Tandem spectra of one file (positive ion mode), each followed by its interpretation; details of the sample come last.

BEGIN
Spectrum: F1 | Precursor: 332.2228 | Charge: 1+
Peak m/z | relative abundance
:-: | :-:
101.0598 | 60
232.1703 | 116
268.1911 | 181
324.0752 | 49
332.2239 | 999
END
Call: Composition C20H30NO3+; not identified further. Observed at 2.4 min.
Fragment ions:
332.2239 C20H30NO3+ precursor
268.1911 C15H26NO3+ (C5H4 lost)
232.1703 C15H22NO+ (C5H8O2 lost)
101.0598 C5H9O2+

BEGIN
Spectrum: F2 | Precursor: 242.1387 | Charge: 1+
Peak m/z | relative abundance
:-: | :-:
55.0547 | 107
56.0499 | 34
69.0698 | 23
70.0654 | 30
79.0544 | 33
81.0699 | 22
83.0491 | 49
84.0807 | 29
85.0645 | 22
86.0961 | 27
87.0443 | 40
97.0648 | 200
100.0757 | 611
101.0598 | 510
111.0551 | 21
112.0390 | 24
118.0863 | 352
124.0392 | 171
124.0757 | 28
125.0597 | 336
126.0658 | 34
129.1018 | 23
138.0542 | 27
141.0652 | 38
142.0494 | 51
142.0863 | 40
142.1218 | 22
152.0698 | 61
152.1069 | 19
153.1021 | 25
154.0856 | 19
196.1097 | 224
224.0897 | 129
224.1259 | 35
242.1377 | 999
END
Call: Composition C12H20NO4+; not identified further. Observed at 0.4 min.
Fragment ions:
242.1377 C12H20NO4+ precursor
196.1097 C11H16O3+•
152.0698 C8H10NO2+ (C4H10O2 lost)
142.0863 C7H12NO2+ (C5H8O2 lost)
142.0494 C6H8NO3+ (C6H12O lost)
138.0542 C7H8NO2+ (C5H12O2 lost)
125.0597 C7H9O2+ (C5H11NO2 lost)
124.0757 C7H10NO+ (C5H10O3 lost)
124.0392 C6H6NO2+ (C6H14O2 lost)
118.0863 C5H12NO2+ (C7H8O2 lost)
101.0598 C5H9O2+ (C7H11NO2 lost)
100.0757 C5H10NO+ (C7H10O3 lost)
97.0648 C6H9O+ (C6H11NO3 lost)
87.0443 C4H7O2+ (C8H13NO2 lost)
86.0961 C5H12N+ (C7H8O4 lost)
84.0807 C5H10N+ (C7H10O4 lost)
83.0491 C5H7O+ (C7H13NO3 lost)
79.0544 C6H7+ (C6H13NO4 lost)
70.0654 C4H8N+ (C8H12O4 lost)
56.0499 C3H6N+ (C9H14O4 lost)
55.0547 C4H7+ (C8H13NO4 lost)

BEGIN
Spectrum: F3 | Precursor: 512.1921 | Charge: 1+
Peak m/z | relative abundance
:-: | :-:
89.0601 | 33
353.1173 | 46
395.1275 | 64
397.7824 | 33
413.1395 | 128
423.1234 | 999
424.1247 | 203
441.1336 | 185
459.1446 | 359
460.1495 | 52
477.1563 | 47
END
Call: Formula only (level 4): ion C27H30NO9+; adduct uncertain. Observed at 3.6 min.
Fragment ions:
477.1563 C27H25O8+ (H2O + NH3 lost)
459.1446 C27H23O7+ (2 H2O + NH3 lost)
441.1336 C27H21O6+ (H9NO3 lost)
423.1234 C27H19O5+ (H11NO4 lost)
413.1395 C26H21O5+ (CH9NO4 lost)
395.1275 C26H19O4+ (CH11NO5 lost)
353.1173 C24H17O3+ (C3H13NO6 lost)

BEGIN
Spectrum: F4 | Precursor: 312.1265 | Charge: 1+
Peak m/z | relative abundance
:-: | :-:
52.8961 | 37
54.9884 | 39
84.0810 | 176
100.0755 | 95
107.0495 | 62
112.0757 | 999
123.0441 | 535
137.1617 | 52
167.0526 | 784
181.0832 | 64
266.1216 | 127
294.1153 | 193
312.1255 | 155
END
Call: Composition C15H22NO4S+; not identified further. Observed at 3.0 min.
Fragment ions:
312.1255 C15H22NO4S+ precursor
294.1153 C15H20NO3S+ (H2O lost)
266.1216 C14H20NO2S+ (CH2O2 lost)
167.0526 C9H11OS+ (C6H11NO3 lost)
123.0441 C7H7O2+ (C8H15NO2S lost)
112.0757 C6H10NO+
107.0495 C7H7O+
100.0755 C5H10NO+
84.0810 C5H10N+

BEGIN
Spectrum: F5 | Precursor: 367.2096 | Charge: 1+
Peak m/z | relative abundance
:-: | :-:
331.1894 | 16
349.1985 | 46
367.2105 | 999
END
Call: Composition C18H32NaO6+; not identified further. Observed at 4.0 min.
Fragment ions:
367.2105 C18H32NaO6+ precursor
349.1985 C18H30NaO5+ (H2O lost)

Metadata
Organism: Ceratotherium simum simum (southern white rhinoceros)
Instrument: Q Exactive
Sample metadata: setting: zoo; latitude and longitude as deposited: 32.88 N, 117.23 W; method: C18 reverse phase, positive ESI, Q Exactive; sex: female; material: feces; extract: methanol-water (1:1); health: healthy
Data set: SD Zoo - Rhino fecal samples 2019
